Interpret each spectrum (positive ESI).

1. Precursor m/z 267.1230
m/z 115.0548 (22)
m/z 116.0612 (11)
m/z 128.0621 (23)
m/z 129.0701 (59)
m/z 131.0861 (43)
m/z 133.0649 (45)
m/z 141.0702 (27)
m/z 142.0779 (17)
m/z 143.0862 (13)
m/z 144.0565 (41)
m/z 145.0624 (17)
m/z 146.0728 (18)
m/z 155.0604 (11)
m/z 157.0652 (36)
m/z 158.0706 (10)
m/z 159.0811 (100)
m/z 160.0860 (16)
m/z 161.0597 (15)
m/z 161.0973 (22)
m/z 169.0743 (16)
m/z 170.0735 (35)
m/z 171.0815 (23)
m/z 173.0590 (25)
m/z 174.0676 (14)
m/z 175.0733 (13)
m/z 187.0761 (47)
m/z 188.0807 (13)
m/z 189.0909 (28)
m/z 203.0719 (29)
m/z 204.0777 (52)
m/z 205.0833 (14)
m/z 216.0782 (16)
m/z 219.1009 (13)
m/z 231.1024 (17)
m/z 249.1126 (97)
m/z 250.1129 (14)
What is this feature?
Ion C14H19O5+, likely [M+H]+ of C14H18O5; structure open. Observed at 3.7 min.
Fragment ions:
  115.0548: C9H7+
  128.0621: C10H8+•
  129.0701: C10H9+
  131.0861: C10H11+
  133.0649: C9H9O+
  141.0702: C11H9+
  142.0779: C11H10+•
  143.0862: C11H11+
  144.0565: C10H8O+•
  146.0728: C10H10O+•
  157.0652: C11H9O+
  159.0811: C11H11O+
  161.0597: C10H9O2+
  161.0973: C11H13O+
  170.0735: C12H10O+•
  171.0815: C12H11O+ (loss of C2H8O4)
  174.0676: C11H10O2+•
  187.0761: C12H11O2+ (loss of C2H8O3)
  189.0909: C12H13O2+ (loss of C2H6O3)
  204.0777: C12H12O3+•
  216.0782: C13H12O3+•
  231.1024: C14H15O3+ (loss of 2 H2O)
  249.1126: C14H17O4+ (loss of H2O)

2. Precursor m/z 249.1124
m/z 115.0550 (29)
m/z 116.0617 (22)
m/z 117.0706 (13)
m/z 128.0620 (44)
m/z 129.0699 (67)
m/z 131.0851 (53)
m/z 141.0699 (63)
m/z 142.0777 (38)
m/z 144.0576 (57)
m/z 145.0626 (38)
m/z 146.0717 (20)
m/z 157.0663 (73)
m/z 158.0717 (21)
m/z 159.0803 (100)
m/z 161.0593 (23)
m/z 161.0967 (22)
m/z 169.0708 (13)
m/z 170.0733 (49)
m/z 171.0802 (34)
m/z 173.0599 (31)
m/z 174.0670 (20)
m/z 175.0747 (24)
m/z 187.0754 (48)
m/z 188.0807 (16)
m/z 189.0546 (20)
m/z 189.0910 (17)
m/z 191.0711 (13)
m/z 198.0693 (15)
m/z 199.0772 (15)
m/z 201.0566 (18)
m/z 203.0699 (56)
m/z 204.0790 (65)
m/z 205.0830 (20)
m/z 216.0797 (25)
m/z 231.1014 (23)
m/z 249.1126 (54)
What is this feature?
Ion formula C14H17O4+; adduct and structure open. Co-elutes with scan 1, which gives this ion as a fragment: possibly formed in the source. Observed at 3.6 min.
Fragment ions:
  115.0550: C9H7+
  116.0617: C9H8+•
  117.0706: C9H9+
  128.0620: C10H8+•
  129.0699: C10H9+
  131.0851: C10H11+
  141.0699: C11H9+
  142.0777: C11H10+•
  144.0576: C10H8O+•
  159.0803: C11H11O+ (loss of C3H6O3)
  161.0593: C10H9O2+ (loss of C4H8O2)
  161.0967: C11H13O+ (loss of C3H4O3)
  170.0733: C12H10O+•
  171.0802: C12H11O+ (loss of C2H6O3)
  173.0599: C11H9O2+ (loss of C3H8O2)
  174.0670: C11H10O2+•
  175.0747: C11H11O2+ (loss of C3H6O2)
  187.0754: C12H11O2+ (loss of C2H6O2)
  189.0546: C11H9O3+ (loss of C3H8O)
  189.0910: C12H13O2+ (loss of C2H4O2)
  191.0711: C11H11O3+ (loss of C3H6O)
  203.0699: C12H11O3+ (loss of C2H6O)
  204.0790: C12H12O3+•
  231.1014: C14H15O3+ (loss of H2O)
  249.1126: precursor

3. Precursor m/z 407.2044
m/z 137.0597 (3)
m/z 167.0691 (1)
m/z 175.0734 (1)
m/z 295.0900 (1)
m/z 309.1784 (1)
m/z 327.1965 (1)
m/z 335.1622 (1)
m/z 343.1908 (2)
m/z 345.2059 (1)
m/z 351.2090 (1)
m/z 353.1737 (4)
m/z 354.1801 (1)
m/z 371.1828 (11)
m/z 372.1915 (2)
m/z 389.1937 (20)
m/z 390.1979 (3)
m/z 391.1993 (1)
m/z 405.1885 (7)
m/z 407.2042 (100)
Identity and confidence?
Ion C20H32NaO7+, likely [M+Na]+ of C20H32O7; structure open. Observed at 3.5 min.
Structure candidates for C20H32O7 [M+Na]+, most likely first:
  0.06 Cinnzeylanol, CC1CCC2(O)C3(C)CC4(O)OC2(C1O)C1(O)C3(O)CC(O)(C(C)C)C41C
  0.04 CC1(O)CC23CC(O)C4(O)C(C5OC5C4(C)C)C(C)(O)C2(O)CCC1C3O (in silico)
  0.90 not listed
Fragment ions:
  137.0597: C8H9O2+
  175.0734: C9H12NaO2+
  389.1937: C20H30NaO6+ (loss of H2O)
  407.2042: precursor

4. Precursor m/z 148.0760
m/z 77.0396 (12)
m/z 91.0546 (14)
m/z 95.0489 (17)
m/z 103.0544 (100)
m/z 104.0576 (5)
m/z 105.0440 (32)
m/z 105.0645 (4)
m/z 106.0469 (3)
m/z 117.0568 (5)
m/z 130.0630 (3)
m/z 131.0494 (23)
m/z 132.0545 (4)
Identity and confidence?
Ion formula C9H10NO+; adduct and structure open. Observed at 3.6 min.
Fragment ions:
  77.0396: C6H5+ (loss of C3H5NO)
  91.0546: C7H7+ (loss of C2H3NO)
  95.0489: C6H7O+ (loss of C3H3N)
  103.0544: C8H7+ (loss of CH3NO)
  131.0494: C9H7O+ (loss of NH3)

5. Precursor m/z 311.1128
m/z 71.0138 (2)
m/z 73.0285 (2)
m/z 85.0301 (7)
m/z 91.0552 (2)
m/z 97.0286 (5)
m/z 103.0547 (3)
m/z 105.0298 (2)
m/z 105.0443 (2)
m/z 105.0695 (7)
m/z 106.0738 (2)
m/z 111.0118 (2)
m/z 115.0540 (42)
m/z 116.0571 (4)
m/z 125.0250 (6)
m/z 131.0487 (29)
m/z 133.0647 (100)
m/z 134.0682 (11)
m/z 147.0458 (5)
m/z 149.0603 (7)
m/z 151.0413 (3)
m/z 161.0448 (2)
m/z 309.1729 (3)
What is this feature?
Ion formula C15H19O7+; adduct and structure open. Observed at 3.8 min.
Fragment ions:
  97.0286: C5H5O2+
  105.0695: C8H9+
  115.0540: C9H7+
  131.0487: C9H7O+
  133.0647: C9H9O+
  149.0603: C9H9O2+

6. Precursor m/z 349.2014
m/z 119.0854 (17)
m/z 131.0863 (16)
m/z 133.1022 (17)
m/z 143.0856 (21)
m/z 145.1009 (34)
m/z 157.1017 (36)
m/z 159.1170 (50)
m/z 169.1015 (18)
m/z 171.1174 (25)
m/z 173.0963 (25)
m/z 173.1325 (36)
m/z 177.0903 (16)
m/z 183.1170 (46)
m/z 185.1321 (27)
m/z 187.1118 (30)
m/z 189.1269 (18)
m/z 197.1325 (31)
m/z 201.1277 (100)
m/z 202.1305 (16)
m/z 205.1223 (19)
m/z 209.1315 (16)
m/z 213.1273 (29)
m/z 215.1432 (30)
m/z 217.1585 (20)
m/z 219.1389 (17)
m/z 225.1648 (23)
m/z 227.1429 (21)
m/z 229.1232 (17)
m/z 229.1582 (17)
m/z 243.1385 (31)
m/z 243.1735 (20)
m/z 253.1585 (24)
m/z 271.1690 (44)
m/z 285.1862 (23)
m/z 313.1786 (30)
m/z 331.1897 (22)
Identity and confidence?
Ion formula C20H29O5+; adduct and structure open. Observed at 3.5 min.
Fragment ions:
  119.0854: C9H11+
  131.0863: C10H11+
  133.1022: C10H13+
  143.0856: C11H11+
  145.1009: C11H13+
  157.1017: C12H13+
  159.1170: C12H15+
  169.1015: C13H13+
  171.1174: C13H15+
  173.0963: C12H13O+
  173.1325: C13H17+
  183.1170: C14H15+
  185.1321: C14H17+
  187.1118: C13H15O+
  189.1269: C13H17O+
  197.1325: C15H17+
  201.1277: C14H17O+
  205.1223: C13H17O2+
  213.1273: C15H17O+
  215.1432: C15H19O+
  217.1585: C15H21O+
  219.1389: C14H19O2+
  225.1648: C17H21+
  227.1429: C16H19O+
  229.1232: C15H17O2+
  229.1582: C16H21O+
  243.1385: C16H19O2+
  253.1585: C18H21O+ (loss of C2H8O4)
  271.1690: C18H23O2+ (loss of C2H6O3)
  285.1862: C19H25O2+ (loss of CH2O2 + H2O)

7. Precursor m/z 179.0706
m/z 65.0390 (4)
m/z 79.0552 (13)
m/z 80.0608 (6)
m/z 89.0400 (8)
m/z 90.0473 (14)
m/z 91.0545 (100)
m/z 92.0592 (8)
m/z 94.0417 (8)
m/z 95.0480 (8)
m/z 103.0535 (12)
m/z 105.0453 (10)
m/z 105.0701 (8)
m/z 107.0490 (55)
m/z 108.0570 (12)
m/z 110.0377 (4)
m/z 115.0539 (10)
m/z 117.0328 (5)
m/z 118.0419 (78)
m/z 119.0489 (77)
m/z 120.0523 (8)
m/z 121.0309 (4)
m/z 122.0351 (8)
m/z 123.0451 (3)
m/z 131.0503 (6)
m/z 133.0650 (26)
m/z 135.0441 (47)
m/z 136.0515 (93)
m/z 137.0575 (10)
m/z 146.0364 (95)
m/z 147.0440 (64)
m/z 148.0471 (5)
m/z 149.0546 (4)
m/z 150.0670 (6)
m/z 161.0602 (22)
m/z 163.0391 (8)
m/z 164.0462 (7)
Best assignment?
Ion C10H11O3+, likely [M+H]+ of C10H10O3; structure open. Observed at 3.9 min.
Structure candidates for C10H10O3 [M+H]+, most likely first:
  0.15 Coniferyl aldehyde, COc1cc(C=CC=O)ccc1O
  0.14 3-(3-hydroxy-4-methoxyphenyl)prop-2-enal, COc1ccc(C=CC=O)cc1O
  0.05 3-(2-hydroxy-3-methoxyphenyl)prop-2-enal, COc1cccc(C=CC=O)c1O
  0.04 3-(3-hydroxy-2-methoxyphenyl)prop-2-enal, COc1c(O)cccc1C=CC=O
  0.62 not listed
Fragment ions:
  65.0390: C5H5+
  79.0552: C6H7+
  90.0473: C7H6+•
  91.0545: C7H7+ (loss of C3H4O3)
  103.0535: C8H7+ (loss of C2H4O3)
  105.0701: C8H9+ (loss of C2H2O3)
  107.0490: C7H7O+ (loss of C3H4O2)
  108.0570: C7H8O+•
  115.0539: C9H7+ (loss of CH2O2 + H2O)
  117.0328: C8H5O+ (loss of C2H6O2)
  118.0419: C8H6O+•
  119.0489: C8H7O+ (loss of C2H4O2)
  131.0503: C9H7O+ (loss of CH4O2)
  133.0650: C9H9O+ (loss of CH2O2)
  135.0441: C8H7O2+ (loss of C2H4O)
  136.0515: C8H8O2+•
  146.0364: C9H6O2+•
  147.0440: C9H7O2+ (loss of CH4O)
  161.0602: C10H9O2+ (loss of H2O)
  163.0391: C9H7O3+ (loss of CH4)

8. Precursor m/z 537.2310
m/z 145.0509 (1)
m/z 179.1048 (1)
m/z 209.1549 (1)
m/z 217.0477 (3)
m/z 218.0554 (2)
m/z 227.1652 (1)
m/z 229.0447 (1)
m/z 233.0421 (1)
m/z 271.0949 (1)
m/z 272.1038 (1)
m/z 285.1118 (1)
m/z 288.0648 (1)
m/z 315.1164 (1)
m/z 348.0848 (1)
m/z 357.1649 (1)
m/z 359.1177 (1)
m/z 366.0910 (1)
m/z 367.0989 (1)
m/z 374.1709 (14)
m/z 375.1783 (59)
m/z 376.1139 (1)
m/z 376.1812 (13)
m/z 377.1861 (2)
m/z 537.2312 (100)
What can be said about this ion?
Ion C25H38NaO11+, likely [M+Na]+ of C25H38O11; structure open. Likely class: Organooxygen compounds. Observed at 3.8 min.
Fragment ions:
  217.0477: C10H10NaO4+
  374.1709: C19H27NaO6+•
  375.1783: C19H28NaO6+
  537.2312: precursor

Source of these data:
Source given for the study: food metagenome
Mass spectrometer: maXis
Method: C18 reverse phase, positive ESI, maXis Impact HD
Extract: ethanol-water
Material: food
Project: GFOP - Food - Plate1-26;28
Tags: Food, Global FoodOmics, GFOP, Beverage
Repository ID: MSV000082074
